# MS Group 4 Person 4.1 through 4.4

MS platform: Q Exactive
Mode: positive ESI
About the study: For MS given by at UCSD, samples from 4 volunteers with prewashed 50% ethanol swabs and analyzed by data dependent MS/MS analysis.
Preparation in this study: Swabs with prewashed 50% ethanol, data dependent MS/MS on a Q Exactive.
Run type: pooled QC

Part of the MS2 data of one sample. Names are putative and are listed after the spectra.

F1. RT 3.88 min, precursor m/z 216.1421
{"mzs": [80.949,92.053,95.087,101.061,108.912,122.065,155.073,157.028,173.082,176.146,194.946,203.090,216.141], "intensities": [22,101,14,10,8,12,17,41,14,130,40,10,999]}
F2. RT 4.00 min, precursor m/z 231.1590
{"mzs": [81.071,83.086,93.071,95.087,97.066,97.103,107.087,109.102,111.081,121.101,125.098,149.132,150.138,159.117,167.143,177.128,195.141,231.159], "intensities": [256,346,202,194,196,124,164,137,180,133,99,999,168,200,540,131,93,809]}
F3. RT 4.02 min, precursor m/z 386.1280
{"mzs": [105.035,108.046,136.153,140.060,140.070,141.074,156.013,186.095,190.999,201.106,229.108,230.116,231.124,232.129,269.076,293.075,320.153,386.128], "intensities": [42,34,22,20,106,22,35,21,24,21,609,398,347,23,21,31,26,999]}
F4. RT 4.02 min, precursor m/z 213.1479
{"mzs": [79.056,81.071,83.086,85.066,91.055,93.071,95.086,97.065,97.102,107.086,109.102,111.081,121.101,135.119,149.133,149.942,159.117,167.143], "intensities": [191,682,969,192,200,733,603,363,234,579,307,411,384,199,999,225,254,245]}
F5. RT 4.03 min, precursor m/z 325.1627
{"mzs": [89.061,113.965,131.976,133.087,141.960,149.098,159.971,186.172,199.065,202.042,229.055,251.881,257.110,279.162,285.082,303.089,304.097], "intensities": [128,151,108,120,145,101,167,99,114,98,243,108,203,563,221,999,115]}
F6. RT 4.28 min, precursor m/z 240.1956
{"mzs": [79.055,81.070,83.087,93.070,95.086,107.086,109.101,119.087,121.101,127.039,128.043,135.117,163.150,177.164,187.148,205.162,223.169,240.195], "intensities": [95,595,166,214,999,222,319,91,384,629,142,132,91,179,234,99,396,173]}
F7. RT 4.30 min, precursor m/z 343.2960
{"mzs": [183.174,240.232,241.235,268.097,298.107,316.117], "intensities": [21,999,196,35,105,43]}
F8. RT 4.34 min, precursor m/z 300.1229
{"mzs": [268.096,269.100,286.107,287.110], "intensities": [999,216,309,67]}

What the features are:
F1 (216.1421): No confident match or formula.
F2 (231.1590): The ion is C12H23O4+. Another ion of the same compound would help confirm this.
Peak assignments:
  231.159 C12H23O4+ precursor
  177.128 C12H17O+ loss of 3 H2O
  167.143 C11H19O+ loss of CH2O2 + H2O
  159.117 C12H15+ loss of H8O4
  149.132 C11H17+ loss of CH6O4
  121.101 C9H13+
  111.081 C7H11O+
  109.102 C8H13+
  83.086 C6H11+
F3 (386.1280): Ion C18H20N5O3S+, likely [M+H]+ of C18H19N5O3S; structure open. Estimated probability 0.97.
Possible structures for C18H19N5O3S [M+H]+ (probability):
  Nc1ccc(S(=O)(=O)Nc2nc3ccccc3nc2N2CCOCC2)cc1 (11%)
  none of these (89%)
Peak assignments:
  386.128 C18H20N5O3S+ precursor
  293.075 C17H13N2OS+ loss of CH7N3O2
  231.124 C12H15N4O+
  229.108 C12H13N4O+
  156.013 C6H6NO2S+
  140.070 C7H10NO2+
  108.046 C6H6NO+
F4 (213.1479): The ion is C12H21O3+.
Possible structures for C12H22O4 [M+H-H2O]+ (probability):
  Dodecanedioic acid, O=C(O)CCCCCCCCCCC(=O)O (13%)
  none of these (87%)
Peak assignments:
  167.143 C11H19O+ loss of CH2O2
  159.117 C12H15+ loss of 3 H2O
  149.133 C11H17+ loss of CH2O2 + H2O
  121.101 C9H13+ loss of C3H8O3
  111.081 C7H11O+
  109.102 C8H13+
  107.086 C8H11+
  97.102 C7H13+
  97.065 C6H9O+
  95.086 C7H11+
  83.086 C6H11+
  81.071 C6H9+
F5 (325.1627): Unknown.
F6 (240.1956): The ion is C14H26NO2+. Estimated probability 0.99.
Peak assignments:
  240.195 C14H26NO2+ precursor
  223.169 C14H23O2+ loss of NH3
  187.148 C14H19+ loss of 2 H2O + NH3
  177.164 C13H21+ loss of CH5NO2
  135.117 C10H15+
  121.101 C9H13+
  109.101 C8H13+
  107.086 C8H11+
  95.086 C7H11+
  93.070 C7H9+
  81.070 C6H9+
F7 (343.2960): The ion is C19H39N2O3+. Class: Carboxylic acids and derivatives.
Peak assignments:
  240.232 C15H30NO+
F8 (300.1229): Ion C17H18NO4+, likely [M+H]+ of C17H17NO4; structure open. Class: Coumarins and derivatives. Estimated probability 0.98.
Possible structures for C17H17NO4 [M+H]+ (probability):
  COC(=O)c1cc2cc3c4c(c2oc1=O)CCCN4CCC3 (in silico) (20%)
  none of these (80%)
Peak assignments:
  286.107 C16H16NO4+ loss of CH2
  268.096 C16H14NO3+ loss of CH4O
